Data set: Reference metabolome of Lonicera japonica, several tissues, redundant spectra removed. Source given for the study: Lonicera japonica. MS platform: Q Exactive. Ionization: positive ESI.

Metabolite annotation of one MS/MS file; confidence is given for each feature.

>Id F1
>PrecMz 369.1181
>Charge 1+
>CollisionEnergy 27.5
69.034 4 C4H5O+, 79.055 7 C6H7+, 83.050 5 C5H7O+, 84.081 7, 85.029 6 C4H5O2+,
95.050 19 C6H7O+, 97.029 5 C5H5O2+, 107.050 9 C7H7O+, 111.044 5 C6H7O2+, 123.044 6 C7H7O2+,
124.039 8, 125.023 4, 135.044 100 C8H7O2+, 151.039 4, 153.055 8 C8H9O3+,
177.055 12 C10H9O3+ (C7H12O6 lost), 195.065 11 C10H11O4+ (C7H10O5 lost), 369.118 10 C17H21O9+ precursor
$$$$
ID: The ion is C17H21O9+. Confidence 0.98.

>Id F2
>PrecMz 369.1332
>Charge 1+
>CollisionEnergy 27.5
65.039 14 C5H5+, 153.055 35 C8H9O3+, 175.075 25 C11H11O2+ (C10H10O4 lost), 199.075 100 C13H11O2+ (C8H10O4 lost), 216.078 14 C13H12O3+•,
219.080 19 C16H11O+ (C5H10O5 lost), 220.089 14 C16H12O+•, 235.075 18, 236.083 17 C16H12O2+•, 251.107 25 C17H15O2+ (C4H6O4 lost),
264.078 27 C17H12O3+•, 265.087 15 C17H13O3+ (C4H8O3 lost), 307.097 41 C19H15O4+ (C2H6O2 lost), 309.110 13, 311.128 40 C19H19O4+ (C2H2O2 lost),
337.107 25 C20H17O5+ (CH4O lost), 339.123 74 C20H19O5+ (CH2O lost), 369.134 29 C21H21O6+ precursor
$$$$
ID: The ion is C21H21O6+. Confidence 0.99.

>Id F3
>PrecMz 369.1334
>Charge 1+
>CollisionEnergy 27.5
65.039 13 C5H5+, 85.029 21 C4H5O2+, 137.060 14 C8H9O2+, 153.055 15 C8H9O3+, 175.075 28 C11H11O2+ (C10H10O4 lost),
183.066 14 C9H11O4+ (C12H10O2 lost), 199.076 100 C13H11O2+ (C8H10O4 lost), 219.081 14 C16H11O+ (C5H10O5 lost), 235.076 14 C16H11O2+ (C5H10O4 lost), 236.083 13 C16H12O2+•,
251.107 19 C17H15O2+ (C4H6O4 lost), 264.078 16 C17H12O3+•, 307.096 32, 309.115 22, 311.127 41,
337.108 14 C20H17O5+ (CH4O lost), 339.123 48 C20H19O5+ (CH2O lost), 369.134 37 C21H21O6+ precursor
$$$$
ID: The ion is C21H21O6+. Confidence 0.99.

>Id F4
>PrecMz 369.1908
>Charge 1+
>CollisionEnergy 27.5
69.034 16 C4H5O+, 85.029 25 C4H5O2+, 105.070 16 C8H9+, 107.086 11 C8H11+, 117.034 15 C8H5O+,
119.086 19 C9H11+, 133.101 23 C10H13+, 145.028 42 C9H5O2+, 149.096 27 C10H13O+, 151.112 33 C10H15O+,
159.080 12 C11H11O+, 161.132 13 C12H17+, 163.112 19 C11H15O+, 174.104 39 C12H14O+•, 177.055 82 C10H9O3+ (C9H20O4 lost),
189.127 100 C13H17O+ (C6H12O6 lost), 191.143 24 C13H19O+ (C6H10O6 lost), 207.138 50 C13H19O2+ (C6H10O5 lost)
$$$$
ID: The ion is C19H29O7+. Confidence 0.99.

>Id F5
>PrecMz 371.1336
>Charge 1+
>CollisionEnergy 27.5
69.034 17 C4H5O+, 79.055 25 C6H7+, 81.034 14 C5H5O+, 85.029 17 C4H5O2+, 95.050 32 C6H7O+,
107.050 100 C7H7O+, 109.029 48 C6H5O2+, 121.065 15 C8H9O+, 123.045 13 C7H7O2+, 135.044 16 C8H7O2+,
139.039 23 C7H7O3+, 149.060 22 C9H9O2+, 151.039 29 C8H7O3+, 165.055 60 C9H9O3+, 167.070 20 C9H11O3+,
177.055 42 C10H9O3+ (C7H14O6 lost), 195.065 17 C10H11O4+ (C7H12O5 lost), 209.081 26 C11H13O4+ (C6H10O5 lost)
$$$$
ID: The ion is C17H23O9+. Confidence 1.00.

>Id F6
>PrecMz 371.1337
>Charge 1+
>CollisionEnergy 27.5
69.034 46 C4H5O+, 81.034 27 C5H5O+, 81.071 50 C6H9+, 85.029 28 C4H5O2+, 91.058 31,
93.070 48 C7H9+, 95.050 30 C6H7O+, 107.050 36 C7H7O+, 109.065 29 C7H9O+, 121.065 60 C8H9O+,
137.060 27 C8H9O2+, 149.060 100 C9H9O2+, 167.071 34 C9H11O3+, 177.055 37 C10H9O3+ (C7H14O6 lost), 181.086 72 C10H13O3+ (C7H10O6 lost),
195.065 36 C10H11O4+ (C7H12O5 lost), 227.091 29 C11H15O5+ (C6H8O4 lost), 305.102 71 C16H17O6+ (CH6O3 lost)
$$$$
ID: The ion is C17H23O9+. Confidence 0.99.
Candidates, with the chance of each: COC(=O)C1=COC(OC2OC3COC(C3O)C2O)C2C(C)C(=O)CC12 as [M+H]+ (0.08); Verbenalin, COC(=O)C1=COC(OC2OC(CO)C(O)C(O)C2O)C2C(C)CC(=O)C12 as [M+H-H2O]+ (0.07); none of these (0.85)

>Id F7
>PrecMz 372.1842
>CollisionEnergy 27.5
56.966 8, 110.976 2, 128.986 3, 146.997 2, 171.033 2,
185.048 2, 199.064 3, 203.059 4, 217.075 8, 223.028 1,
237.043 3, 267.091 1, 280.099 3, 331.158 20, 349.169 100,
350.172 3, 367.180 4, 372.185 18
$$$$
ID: Unassigned.

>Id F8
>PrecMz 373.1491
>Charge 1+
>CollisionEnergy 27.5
79.055 9 C6H7+, 91.055 6 C7H7+, 103.055 18 C8H7+, 105.070 9 C8H9+, 107.049 99 C7H7O+,
115.055 6 C9H7+, 120.057 5, 123.044 6 C7H7O2+, 131.049 12 C9H7O+, 135.080 31 C9H11O+,
137.060 20 C8H9O2+, 163.075 100 C10H11O2+, 167.070 57 C9H11O3+, 193.086 5 C11H13O3+ (C6H12O6 lost), 195.102 45 C11H15O3+ (C6H10O6 lost),
202.159 9, 220.169 15, 341.138 5
$$$$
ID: Likely formula C17H24O9 ([M+H]+, ion C17H25O9+). Confidence 0.74.

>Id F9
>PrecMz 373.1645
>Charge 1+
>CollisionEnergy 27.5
55.055 34 C4H7+, 67.055 88 C5H7+, 79.055 73 C6H7+, 81.034 100 C5H5O+, 81.071 61 C6H9+,
91.055 67 C7H7+, 93.070 54 C7H9+, 95.050 50 C6H7O+, 105.070 47 C8H9+, 119.086 35 C9H11+,
163.039 99 C9H7O3+, 173.023 63, 187.039 47 C11H7O3+ (C10H18O3 lost), 213.055 72 C13H9O3+ (C8H16O3 lost), 267.138 67 C18H19O2+ (C3H6O4 lost),
311.128 40 C19H19O4+ (C2H6O2 lost), 337.143 49, 355.155 99 C21H23O5+ (H2O lost)
$$$$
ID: The ion is C21H25O6+. Confidence 0.99.

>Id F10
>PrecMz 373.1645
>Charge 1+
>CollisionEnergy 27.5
67.055 37 C5H7+, 79.055 61 C6H7+, 81.034 30 C5H5O+, 81.071 49 C6H9+, 91.055 68 C7H7+,
93.070 43 C7H9+, 105.070 37 C8H9+, 133.102 32 C10H13+, 147.117 34 C11H15+, 161.024 47 C9H5O3+,
163.039 73 C9H7O3+, 173.024 43, 187.039 50 C11H7O3+ (C10H18O3 lost), 199.039 38 C12H7O3+ (C9H18O3 lost), 213.055 76 C13H9O3+ (C8H16O3 lost),
225.055 29 C14H9O3+ (C7H16O3 lost), 337.144 100 C21H21O4+ (2 H2O lost), 355.152 32
$$$$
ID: Best ion formula, uncertain: C21H25O6+. Confidence 0.78.

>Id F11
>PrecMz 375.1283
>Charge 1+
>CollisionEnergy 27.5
79.055 18 C6H7+, 93.070 13 C7H9+, 95.050 42 C6H7O+, 107.049 67 C7H7O+, 109.029 19 C6H5O2+,
122.037 15 C7H6O2+•, 125.023 19 C6H5O3+, 137.060 72 C8H9O2+, 149.059 17, 151.039 100 C8H7O3+,
153.876 9, 161.060 10 C10H9O2+, 177.055 11 C10H9O3+ (C6H14O7 lost), 181.049 59, 195.066 17 C10H11O4+ (C6H12O6 lost),
213.075 16, 241.083 9, 245.765 9
$$$$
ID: Likely formula C16H22O10 ([M+H]+, ion C16H23O10+). Confidence 0.91.
Candidates for C16H22O10 [M+H]+, with the chance of each: Secologanate, C=CC1C(OC2OC(CO)C(O)C(O)C2O)OC=C(C(=O)O)C1CC=O (0.10); Secologanic acid, C=CC1C(OC2OC(CO)C(O)C(O)C2O)OC=C2C(=O)OC(O)CC21 (0.04); none of these (0.86)

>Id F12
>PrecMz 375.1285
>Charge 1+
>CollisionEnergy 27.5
79.055 20 C6H7+, 95.050 72 C6H7O+, 103.055 23 C8H7+, 107.049 56 C7H7O+, 121.065 16 C8H9O+,
123.044 15 C7H7O2+, 125.024 19 C6H5O3+, 131.049 26 C9H7O+, 137.060 40 C8H9O2+, 149.060 14 C9H9O2+,
151.039 100 C8H7O3+, 153.055 14 C8H9O3+, 163.075 15 C10H11O2+, 167.070 49 C9H11O3+, 175.075 21 C11H11O2+,
177.091 46 C11H13O2+ (C5H10O8 lost), 193.086 17 C11H13O3+ (C5H10O7 lost), 195.065 42 C10H11O4+ (C6H12O6 lost)
$$$$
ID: Likely formula C16H22O10 ([M+H]+, ion C16H23O10+). Confidence 0.85.

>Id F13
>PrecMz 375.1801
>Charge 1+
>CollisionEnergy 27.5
79.055 3, 103.055 3, 105.070 11 C8H9+, 107.049 4, 115.055 3,
117.070 3, 133.065 10 C9H9O+, 137.060 3, 151.039 6 C8H7O3+, 151.075 10 C9H11O2+,
161.060 9 C10H9O2+, 167.070 23 C9H11O3+, 177.091 100 C11H13O2+ (C10H14O4 lost), 178.094 3, 193.086 37 C11H13O3+ (C10H14O3 lost),
195.102 6 C11H15O3+ (C10H12O3 lost), 221.117 6 C13H17O3+ (C8H10O3 lost), 313.107 3
$$$$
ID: The ion is C21H27O6+. Confidence 0.97.

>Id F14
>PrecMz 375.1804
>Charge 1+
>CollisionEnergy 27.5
79.055 9 C6H7+, 91.055 10 C7H7+, 103.055 12 C8H7+, 105.070 15 C8H9+, 107.050 8 C7H7O+,
131.049 19 C9H7O+, 133.065 13 C9H9O+, 137.060 32 C8H9O2+, 151.039 10 C8H7O3+, 151.075 18 C9H11O2+,
161.060 15 C10H9O2+, 163.076 12 C10H11O2+, 167.070 44 C9H11O3+, 175.076 16 C11H11O2+, 177.091 100 C11H13O2+ (C10H14O4 lost),
193.086 47 C11H13O3+ (C10H14O3 lost), 195.102 9 C11H15O3+ (C10H12O3 lost), 221.117 8 C13H17O3+ (C8H10O3 lost)
$$$$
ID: Likely formula C21H26O6 ([M+H]+, ion C21H27O6+). Confidence 0.76.
Candidates for C21H26O6 [M+H]+, with the chance of each: Hexahydrocurcumin, COc1cc(CCC(=O)CC(O)CCc2ccc(O)c(OC)c2)ccc1O (0.05); CC=Cc1cc(OC)c(O)c(C(CO)Cc2cc(OC)c(O)c(OC)c2)c1 (0.04); COc1cc(C2Oc3c(OC)cc(CCCO)cc3C2C)cc(OC)c1O (in silico) (0.04); none of these (0.87)

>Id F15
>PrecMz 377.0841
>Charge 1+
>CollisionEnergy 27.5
85.029 5 C4H5O2+, 119.019 6, 131.019 4, 135.044 3 C8H7O2+, 145.035 4,
155.019 3 C3H7O7+, 157.035 3 C3H9O7+, 161.029 2, 163.039 14 C9H7O3+, 173.030 3 C3H9O8+,
213.024 9 C5H9O9+ (C11H9Na lost), 215.053 7 C7H12NaO6+ (C9H6O3 lost), 221.030 11 C7H9O8+ (C9H9NaO lost), 231.035 5, 239.040 2 C7H11O9+ (C9H7Na lost),
275.025 9, 359.076 4, 377.085 100 C16H18NaO9+ precursor
$$$$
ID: Likely formula C16H18O9 ([M+Na]+, ion C16H18NaO9+). Confidence 0.90.
Candidates for C16H18O9 [M+Na]+, with the chance of each: Chlorogenic Acid, O=C(C=Cc1ccc(O)c(O)c1)OC1CC(O)(C(=O)O)CC(O)C1O (0.26); Cryptochlorogenic acid, O=C(C=Cc1ccc(O)c(O)c1)OC1C(O)CC(O)(C(=O)O)CC1O (0.03); none of these (0.71)

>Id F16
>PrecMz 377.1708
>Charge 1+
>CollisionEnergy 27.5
56.050 6 C3H6N+, 68.050 5 C4H6N+, 70.066 22 C4H8N+, 86.061 27 C4H8NO+, 91.055 3,
114.055 74 C5H8NO2+, 142.086 28 C7H12NO2+, 143.049 3, 186.076 24 C8H12NO4+ (C11H13NO2 lost), 204.102 100 C12H14NO2+ (C7H11NO4 lost),
218.118 27 C13H16NO2+ (C6H9NO4 lost), 230.118 5 C14H16NO2+ (C5H9NO4 lost), 232.133 31 C14H18NO2+ (C5H7NO4 lost), 276.123 26 C15H18NO4+ (C4H7NO2 lost), 305.186 4,
331.166 4, 333.180 8, 377.171 66 C19H25N2O6+ precursor
$$$$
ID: Likely formula C19H24N2O6 ([M+H]+, ion C19H25N2O6+). Confidence 0.77.

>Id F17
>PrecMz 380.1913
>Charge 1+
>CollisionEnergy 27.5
67.055 21 C5H7+, 69.034 6 C4H5O+, 81.070 10 C6H9+, 85.029 10 C4H5O2+, 93.070 5 C7H9+,
95.049 9 C6H7O+, 95.086 11 C7H11+, 109.102 66 C8H13+, 125.060 7 C7H9O2+, 137.060 9 C8H9O2+,
137.096 100 C9H13O+, 152.056 8 C4H10NO5+, 155.107 37 C9H15O2+, 165.091 48 C10H13O2+, 175.076 6 C11H11O2+,
183.101 20 C10H15O3+ (C6H15NO6 lost), 201.112 91 C10H17O4+ (C6H13NO5 lost), 330.132 7
$$$$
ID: Likely formula C16H26O9 ([M+NH4]+, ion C16H30NO9+). Confidence 0.98.

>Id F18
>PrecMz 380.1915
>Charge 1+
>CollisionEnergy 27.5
67.055 14 C5H7+, 69.034 4, 79.055 8 C6H7+, 81.070 9 C6H9+, 84.045 4,
85.029 9 C4H5O2+, 91.055 8 C7H7+, 93.071 10 C7H9+, 95.050 14 C6H7O+, 95.086 44 C7H11+,
107.086 7 C8H11+, 109.102 11 C8H13+, 119.086 23 C9H11+, 137.096 18 C9H13O+, 138.091 6,
165.091 100 C10H13O2+, 183.101 11 C10H15O3+ (C6H15NO6 lost), 201.112 61 C10H17O4+ (C6H13NO5 lost)
$$$$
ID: Likely formula C16H26O9 ([M+NH4]+, ion C16H30NO9+). Confidence 0.96.

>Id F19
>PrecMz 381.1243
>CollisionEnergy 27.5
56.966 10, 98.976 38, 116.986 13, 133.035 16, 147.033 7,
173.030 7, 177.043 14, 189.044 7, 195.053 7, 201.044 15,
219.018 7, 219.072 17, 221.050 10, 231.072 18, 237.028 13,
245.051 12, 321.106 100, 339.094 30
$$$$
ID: Unknown.

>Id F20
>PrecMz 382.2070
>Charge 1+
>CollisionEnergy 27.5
70.066 12, 79.055 13 C6H7+, 85.029 26 C4H5O2+, 87.045 13 C4H7O2+, 93.070 14 C7H9+,
97.065 19 C6H9O+, 107.049 14 C7H7O+, 107.086 24 C8H11+, 113.060 44 C6H9O2+, 121.101 36 C9H13+,
125.060 16 C7H9O2+, 125.096 38 C8H13O+, 139.112 14 C9H15O+, 149.096 20 C10H13O+, 167.107 54 C10H15O2+,
185.117 100 C10H17O3+ (C6H15NO6 lost), 196.097 15 C10H14NO3+ (C6H18O6 lost), 203.128 95 C10H19O4+ (C6H13NO5 lost)
$$$$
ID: Likely formula C16H28O9 ([M+NH4]+, ion C16H32NO9+). Confidence 0.96.
